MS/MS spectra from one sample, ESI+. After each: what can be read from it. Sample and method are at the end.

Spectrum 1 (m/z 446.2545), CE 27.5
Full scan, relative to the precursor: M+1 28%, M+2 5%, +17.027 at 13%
Strong (25-100%): 119.0860 [C9H11+] / 135.0808 [C9H11O+] | Weak (0-5%): 129.0550 [C6H9O3+] / 69.0343 [C4H5O+] / 147.0654 / 107.0861 / 281.1389 / 111.0446
Result: Composition C25H36NO6+; not identified further. RT 1.1 min.

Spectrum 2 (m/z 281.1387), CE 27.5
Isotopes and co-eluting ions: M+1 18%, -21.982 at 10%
Strong (25-100%): 135.0807 [C9H11O+] / 107.0860 [C8H11+] / 69.0343 [C4H5O+] | Medium (5-25%): 85.0291 [C4H5O2+] / 83.0498 [C5H7O+] / 111.0445 [C6H7O2+] / 57.0344 [C3H5O+] / 82.9456 / 91.0396 [C3H7O3+] / 129.0549 [C6H9O3+] / 61.0293 [C2H5O2+] / 119.0860 [C9H11+] / 164.9207 / 81.0342 [C5H5O+] | Weak (0-5%): 99.0810 [C6H11O+] / 147.0654 [C6H11O4+] / 115.0507 / 99.0446 [C5H7O2+] / 195.1384 / 85.0655 / 87.0447 / 103.0396
Result: Composition C15H21O5+; not identified further. RT 1.2 min.
Possible structures for C15H22O6 [M+H-H2O]+ (probability): Cc1ccc(C2OC(CO)C(O)C(C(O)CO)O2)cc1C 0.27; Cc1ccc(C2OCC(O)C(C(O)C(O)CO)O2)cc1C 0.09; Cc1ccc(C2OCC(O)C(C(O)C(O)CO)O2)c(C)c1 0.07; other 0.57

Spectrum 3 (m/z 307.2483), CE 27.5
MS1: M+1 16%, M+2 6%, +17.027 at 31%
Strong (25-100%): 59.0501 [C3H7O+] / 164.9209 / 101.0967 [C6H13O+] | Medium (5-25%): 57.0708 [C4H9+] / 115.1123 [C7H15O+] / 159.0768 / 117.0915 [C6H13O2+] / 83.0863 [C6H11+] | Weak (0-5%): 173.1539 [C10H21O2+] / 96.9642 / 119.1072 / 57.0344 / 121.1229 / 61.0658 / 141.0664 / 180.8953
Result: Likely formula C16H34O5 ([M+H]+, ion C16H35O5+). Class: Organooxygen compounds. RT 1.3 min.
Possible structures for C16H34O5 [M+H]+ (probability): CCCCOCC(C)OCC(C)OCC(C)OCC(C)O 0.16; 3-[3-[3-(3-butoxypropoxy)propoxy]propoxy]propan-1-ol, CCCCOCCCOCCCOCCCOCCCO 0.15; 2-[2-[2-(2-butoxypropoxy)propoxy]propoxy]propan-1-ol, CCCCOC(C)COC(C)COC(C)COC(C)CO 0.04; other 0.65

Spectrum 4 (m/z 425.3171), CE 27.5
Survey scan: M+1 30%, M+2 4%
Strong (25-100%): 219.1748 [C15H23O+] / 207.1496 [C12H19N2O+] / 58.0660 [C3H8N+]
Result: Composition C27H41N2O2+; not identified further. RT 1.3 min.
Possible structures for C27H40N2O2 [M+H]+ (probability): CCN(CC(=O)Nc1c(C)cccc1C)Cc1cc(C(C)(C)C)c(O)c(C(C)(C)C)c1 (in silico) 0.12; other 0.88

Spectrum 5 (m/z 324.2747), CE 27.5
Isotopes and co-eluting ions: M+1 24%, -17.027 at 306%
Strong (25-100%): 59.0500 [C3H7O+] / 65.9156 / 101.0967 [C6H13O+] / 115.1123 [C7H15O+] | Medium (5-25%): 89.0604 [C4H9O2+] / 57.0707 [C4H9+] / 96.9646 / 173.1540 [C10H21O2+] / 117.0917 [C6H13O2+] / 83.0863 [C6H11+] / 180.8947 / 145.1227 [C8H17O2+] / 101.0602 [C5H9O2+] / 87.0447 [C4H7O2+] / 149.1175 [C7H17O3+] / 207.7720 / 71.0863 [C5H11+] / 81.0706 [C6H9+] / 97.0654 [C6H9O+] / 301.9392 / 251.1853 [C12H27O5+] | Weak (0-5%): 97.1014 [C7H13+]
Result: Composition C16H38NO5+; not identified further. This ion alone may not settle the call. RT 1.3 min.

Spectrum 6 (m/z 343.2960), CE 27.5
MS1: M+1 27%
Strong (25-100%): 240.2325 [C15H30NO+] | Medium (5-25%): 96.9635 | Weak (0-5%): 123.1172 / 80.9485 / 90.9772 / 82.9455
Result: [M]+, C19H39N2O3, CCCCCCCCCCCC(=O)NCCC[N+](C)(C)CC(=O)O, Lauramidopropyl betaine [level 2] Branching and double-bond position are not determined by this spectrum. Compound class: Carboxylic acids and derivatives. RT 1.3 min.

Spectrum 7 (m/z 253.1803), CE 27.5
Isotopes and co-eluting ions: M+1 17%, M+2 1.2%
Strong (25-100%): 197.1176 [C11H17O3+] / 141.0549 [C7H9O3+] / 57.0708 [C4H9+] | Medium (5-25%): 179.1070 [C11H15O2+] / 123.1172 [C9H15+] / 98.9848 / 95.0862 [C7H11+] / 109.1017 [C8H13+] / 151.1121 [C10H15O+] / 81.0706 [C6H9+] / 253.1807 [C15H25O3+ precursor] | Weak (0-5%): 123.0445 [C7H7O2+] / 107.0861 / 59.0500 / 153.0914 / 119.0860 / 69.0707 / 135.1172 / 89.0603 / 83.0863 / 121.1017 / 147.1172
Result: Likely formula C15H24O3 ([M+H]+, ion C15H25O3+). RT 1.4 min.
Possible structures for C15H24O3 [M+H]+ (probability): 5,7-ditert-butyl-8-oxabicyclo[3.2.1]octane-3,6-dione, CC(C)(C)C1C(=O)C2(C(C)(C)C)CC(=O)CC1O2 0.07; CC(C)(C)CC(=O)C=CC=CC(=O)OC(C)(C)C (in silico) 0.04; other 0.89

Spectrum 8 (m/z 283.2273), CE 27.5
Strong (25-100%): 89.0604 / 265.2167 [C17H29O2+] / 95.0861 [C7H11+] / 109.1017 [C8H13+] / 121.1016 [C9H13+] / 164.9208 / 133.0863 / 135.1171 [C10H15+] / 81.0706 [C6H9+] / 83.0863 [C6H11+] / 57.0707 [C4H9+] / 123.1173 [C9H15+] | Medium (5-25%): 107.0862 [C8H11+] / 105.0341 [C7H5O+] / 69.0707 [C5H9+] / 133.1016 [C10H13+] / 229.1958 [C17H25+] / 147.1170 [C11H15+] / 247.1700 / 247.2067 [C17H27O+] / 85.0655 [C5H9O+] / 93.0705 [C7H9+]
Result: Likely formula C17H30O3 ([M+H]+, ion C17H31O3+). RT 1.4 min.

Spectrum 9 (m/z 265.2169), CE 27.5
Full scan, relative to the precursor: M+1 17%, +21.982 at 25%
Strong (25-100%): 229.1956 [C17H25+] / 159.1172 / 189.1642 [C14H21+] / 173.1328 / 95.0861 [C7H11+] / 247.2062 [C17H27O+] / 147.1171 [C11H15+] | Medium (5-25%): 107.0861 [C8H11+] / 265.2164 [C17H29O2+ precursor] / 66.0104 [C4H2O+•] / 141.0913 [C8H13O2+] / 133.1017 [C10H13+] / 102.0920 / 121.1016 [C9H13+] / 96.9646 / 81.0706 [C6H9+] / 137.1328 [C10H17+] / 165.1281 [C11H17O+] / 135.1173 [C10H15+] / 85.0655 [C5H9O+] / 123.0809 [C8H11O+] / 123.1174 [C9H15+]
Result: Composition C17H29O2+; not identified further. RT 1.6 min.

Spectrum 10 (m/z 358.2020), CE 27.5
Strong (25-100%): 91.0549 [C7H7+] / 149.0238 [C8H5O3+] | Medium (5-25%): 209.0813 [C11H13O4+] / 191.0705 [C11H11O3+] / 164.9209 / 59.0500 [C3H7O+] | Weak (0-5%): 80.9486 / 90.9772 / 96.9653 / 89.0603 / 106.0869 / 149.1329 / 103.0394 / 205.0863 / 181.1589 / 267.9016 / 260.8051 / 293.1331
Result: Likely formula C21H24O4 ([M+NH4]+, ion C21H28NO4+). RT 1.6 min.
Possible structures for C21H24O4 [M+NH4]+ (probability): 1-O-butyl 2-O-(1-phenylpropyl) benzene-1,2-dicarboxylate, CCCCOC(=O)c1ccccc1C(=O)OC(CC)c1ccccc1 0.11; 1-O-butyl 2-O-(3-phenylpropyl) benzene-1,2-dicarboxylate, CCCCOC(=O)c1ccccc1C(=O)OCCCc1ccccc1 0.06; 1-O-butyl 3-O-(3-phenylpropyl) benzene-1,3-dicarboxylate, CCCCOC(=O)c1cccc(C(=O)OCCCc2ccccc2)c1 0.03; other 0.80

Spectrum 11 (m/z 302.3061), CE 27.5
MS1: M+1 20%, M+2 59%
Strong (25-100%): 302.3061 [C18H40NO2+ precursor] | Weak (0-5%): 102.0920 / 106.0869 / 284.2959 [C18H38NO+] / 88.0765 / 96.9638 / 80.9486 / 164.9210 / 123.1172 [C9H15+] / 71.0863 [C5H11+] / 81.0706 [C6H9+] / 57.0708 [C4H9+] / 116.0709 / 70.0659 / 258.2798 [C16H36NO+] / 202.1076
Result: Composition C18H40NO2+; not identified further. Class: Fatty Acyls. RT 1.7 min.

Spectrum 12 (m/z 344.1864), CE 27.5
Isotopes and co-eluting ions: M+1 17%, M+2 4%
Strong (25-100%): 91.0549 [C7H7+] / 89.0604 / 149.0236 [C8H5O3+] / 133.0863 | Medium (5-25%): 241.2357 / 240.2332 / 191.0711 [C11H11O3+] / 209.0816 [C11H13O4+] / 96.9651 / 80.9486 | Weak (0-5%): 121.1225 / 177.1127 / 130.0865 / 298.2220 / 267.2321 / 147.8810 / 82.9558 / 93.8700 / 193.1430
Result: Composition C20H26NO4+; not identified further. RT 1.7 min.

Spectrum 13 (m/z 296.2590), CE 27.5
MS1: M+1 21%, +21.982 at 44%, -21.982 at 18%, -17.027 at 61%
Strong (25-100%): 141.1277 [C9H17O+] / 71.0863 [C5H11+] / 81.0705 [C6H9+] / 121.1017 [C9H13+] / 153.1277 [C10H17O+] / 279.2325 [C18H31O2+] / 57.0708 [C4H9+] / 95.0861 [C7H11+] / 183.1385 [C11H19O2+] / 159.1383 [C9H19O2+] / 123.1172 [C9H15+] / 80.9486 / 67.0550 [C5H7+] / 135.1171 [C10H15+] / 69.0707 [C5H9+] / 261.2218 [C18H29O+] / 83.0861 [C6H11+] / 109.1017 [C8H13+] / 90.9772 / 123.0808 [C8H11O+] / 251.2370 [C17H31O+] | Medium (5-25%): 107.0861 [C8H11+]
Result: Composition C18H34NO2+; not identified further. RT 1.9 min.

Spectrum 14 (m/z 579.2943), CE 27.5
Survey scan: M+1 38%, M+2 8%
Strong (25-100%): 301.1416 [C16H22NaO4+] | Medium (5-25%): 96.9629 / 89.0604 | Weak (0-5%): 133.0865 / 96.9663 / 342.1693 / 443.2082 / 499.1659
Result: Composition C32H44NaO8+; not identified further. RT 1.9 min.

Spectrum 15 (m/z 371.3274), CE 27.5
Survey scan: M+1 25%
Strong (25-100%): 268.2639 [C17H34NO+] | Weak (0-5%): 89.0604
Result: Composition C21H43N2O3+; not identified further. RT 1.9 min.

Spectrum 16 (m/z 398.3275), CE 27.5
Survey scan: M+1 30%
Strong (25-100%): 85.0291 [C4H5O2+] / 398.3270 [C23H44NO4+ precursor] | Medium (5-25%): 60.0817 [C3H10N+] / 145.0862 [C7H13O3+] / 144.1022 [C7H14NO2+] | Weak (0-5%): 80.9486 / 298.2747 / 339.2541 / 96.9623 / 237.2214 / 121.1016 / 219.2113 / 96.9655
Result: CAR 16:1, C23H43NO4, [M+H]+; acylcarnitine by its class-specific fragments. RT 2.0 min.

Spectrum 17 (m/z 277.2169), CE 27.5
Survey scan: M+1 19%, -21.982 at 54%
Strong (25-100%): 235.1696 [C15H23O2+] / 157.0499 | Medium (5-25%): 277.2161 [C18H29O2+ precursor] / 96.9646 / 151.1123 [C10H15O+] / 67.0551 [C5H7+] / 93.0706 [C7H9+] / 95.0498 [C6H7O+] / 81.0706 [C6H9+] / 57.0707 [C4H9+] / 107.0860 [C8H11+] / 69.0706 [C5H9+] / 133.1016 [C10H13+] / 109.1016 [C8H13+] / 121.1017 [C9H13+] / 179.1069 [C11H15O2+] / 133.0496 / 81.0343 [C5H5O+] / 217.1072 / 95.0861 [C7H11+] / 165.1280 [C11H17O+] | Weak (0-5%): 147.1172 [C11H15+]
Result: Composition C18H29O2+; not identified further. RT 2.1 min.

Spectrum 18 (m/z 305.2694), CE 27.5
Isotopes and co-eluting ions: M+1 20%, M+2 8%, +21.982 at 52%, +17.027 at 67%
Strong (25-100%): 71.0864 [C5H11+] / 85.1019 [C6H13+] / 57.0708 [C4H9+] / 89.0603 / 90.9773 / 129.0186 | Medium (5-25%): 107.9673 / 83.0861 [C6H11+] / 149.1177 [C7H17O3+] / 59.0500 [C3H7O+] / 91.0549 [C7H7+] / 69.0708 [C5H9+] / 213.2415 / 185.0812 / 96.9622 / 87.0449 [C4H7O2+] / 157.0137 / 87.0811 [C5H11O+] / 147.1023 [C7H15O3+] / 107.0709 [C4H11O3+] / 92.0583 / 109.1018 [C8H13+]
Result: Likely formula C17H36O4 ([M+H]+, ion C17H37O4+). Class: Organooxygen compounds. RT 2.1 min.

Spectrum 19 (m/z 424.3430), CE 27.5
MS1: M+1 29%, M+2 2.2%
Strong (25-100%): 85.0291 [C4H5O2+] / 424.3430 [C25H46NO4+ precursor] | Medium (5-25%): 60.0817 [C3H10N+] / 69.0707 [C5H9+] / 83.0862 [C6H11+] / 145.0862 [C7H13O3+] / 220.9350 / 90.9772 / 97.1017 [C7H13+] / 89.0603 | Weak (0-5%): 133.0863 / 144.1022 [C7H14NO2+] / 57.0707 / 81.0706 / 95.0861 / 109.1018 / 96.9628
Result: Composition C25H46NO4+; not identified further. RT 2.2 min.

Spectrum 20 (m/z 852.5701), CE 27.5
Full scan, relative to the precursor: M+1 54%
Strong (25-100%): 87.0448 [C4H7O2+] | Medium (5-25%): 71.0864 [C5H11+] / 247.2062 [C17H27O+] / 291.2325 [C19H31O2+] / 85.1019 [C6H13+] / 89.0604 [C4H9O2+] | Weak (0-5%): 133.0863 [C6H13O3+] / 121.0653 [C8H9O+] / 131.0707 [C6H11O3+] / 147.0809 / 165.0911 / 96.9650
Result: Likely formula C43H78O15 ([M+NH4]+, ion C43H82NO15+). RT 2.3 min.
Possible structures for C43H78O15 [M+NH4]+ (probability): CCCCCCCCCc1ccc(OCCOCCOCCOCCOCCOCCOCCOCCOCCOCCOCCOCCOCCOC(C)=O)cc1 (in silico) 0.19; CCCCCCCCCc1ccc(OCCOCCOCCOCCOCCOCCOCCOCCOCCOCCOCCOCCOCCC(=O)OC)cc1 0.03; other 0.78

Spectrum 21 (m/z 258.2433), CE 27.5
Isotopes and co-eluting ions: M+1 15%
Strong (25-100%): 230.2482 [C14H32NO+] / 258.2432 [C15H32NO2+ precursor] / 240.2326 [C15H30NO+] | Medium (5-25%): 212.2375 [C14H30N+] / 72.0452 [C3H6NO+] / 62.0609 [C2H8NO+] / 104.1076 [C5H14NO+] / 57.0708 [C4H9+] / 71.0863 [C5H11+] | Weak (0-5%): 58.0660 [C3H8N+] / 96.9629 / 85.1018 / 198.1495
Result: Likely formula C15H31NO2 ([M+H]+, ion C15H32NO2+). Class: Carboxylic acids and derivatives. RT 2.4 min.
Possible structures for C15H31NO2 [M+H]+ (probability): CCCCCCCCCCCCN(C=O)CCO (in silico) 0.20; other 0.80

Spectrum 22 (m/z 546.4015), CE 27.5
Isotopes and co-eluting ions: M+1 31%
Strong (25-100%): 89.0604 / 133.0863 / 71.0864 [C5H11+] / 291.2324 [C19H31O2+] / 247.2063 [C17H27O+] / 121.0653 [C8H9O+] / 85.1019 [C6H13+] / 165.0915 [C10H13O2+] | Medium (5-25%): 57.0708 [C4H9+] / 149.1176 [C7H17O3+] / 177.1126 / 209.1178 [C12H17O3+] / 147.0807 [C10H11O+] / 87.0448 [C4H7O2+] / 107.0709 [C4H11O3+] / 149.0964 [C10H13O+] / 485.2064 / 184.0734 / 163.1121 [C11H15O+] | Weak (0-5%): 87.0811 [C5H11O+] / 135.0808 [C9H11O+] / 104.1076
Result: Likely formula C29H52O8 ([M+NH4]+, ion C29H56NO8+). Class: Phenol ethers. RT 2.5 min.
Possible structures for C29H52O8 [M+NH4]+ (probability): CCCCCCCCCc1ccc(OCCOCCOCCOCCOCCOCCOCCO)cc1 0.49; CCCCCCC(C)(C)c1ccc(OCCOCCOCCOCCOCCOCCOCCO)cc1 0.06; CCC(C)CCC(CC)c1ccc(OCCOCCOCCOCCOCCOCCOCCO)cc1 0.05; CC(C)CCCCCCc1ccc(OCCOCCOCCOCCOCCOCCOCCO)cc1 0.03; other 0.37

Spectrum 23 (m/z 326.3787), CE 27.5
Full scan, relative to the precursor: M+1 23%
Strong (25-100%): 326.3788 [C22H48N+ precursor] | Weak (0-5%): 186.2221 [C12H28N+] / 98.9848
Result: Didecyl-dimethylammonium, CCCCCCCCCC[N+](C)(C)CCCCCCCCCC or a close isomer (C22H48N, [M]+). RT 2.5 min.
Possible structures for C22H48N [M]+ (probability): Didecyl-dimethylammonium, CCCCCCCCCC[N+](C)(C)CCCCCCCCCC 0.94; other 0.06

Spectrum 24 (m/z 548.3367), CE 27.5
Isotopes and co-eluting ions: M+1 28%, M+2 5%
Strong (25-100%): 184.0737 [C5H15NO4P+] | Medium (5-25%): 86.0972 [C5H12N+] | Weak (0-5%): 89.0603 / 96.9645 / 125.0001
Result: Composition C27H51NO8P+; not identified further. RT 2.5 min.

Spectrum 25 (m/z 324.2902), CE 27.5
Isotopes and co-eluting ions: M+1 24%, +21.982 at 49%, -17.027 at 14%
Strong (25-100%): 95.0861 [C7H11+] / 81.0706 [C6H9+] / 307.2637 [C20H35O2+] / 109.1018 [C8H13+] / 67.0550 [C5H7+] / 96.9636 / 135.1172 [C10H15+] / 83.0862 [C6H11+] / 180.8949 / 153.1277 [C10H17O+] / 123.1175 [C9H15+] / 289.2532 [C20H33O+] / 69.0707 [C5H9+] / 57.0709 [C4H9+] / 101.0604 [C5H9O2+] | Medium (5-25%): 137.1331 [C10H17+] / 279.2699 [C19H35O+] / 87.0448 [C4H7O2+] / 89.0604 / 164.9208 / 85.0654 [C5H9O+] / 141.1277 [C9H17O+]
Result: Composition C20H38NO2+; not identified further. RT 2.6 min.

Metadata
Organism or sample type: Homo sapiens
Instrument: Thermo Q Exactive Orbitrap
Clinical group: healthy
Material: adipose tissue
Extract: acetonitrile phase (polar lipids)
This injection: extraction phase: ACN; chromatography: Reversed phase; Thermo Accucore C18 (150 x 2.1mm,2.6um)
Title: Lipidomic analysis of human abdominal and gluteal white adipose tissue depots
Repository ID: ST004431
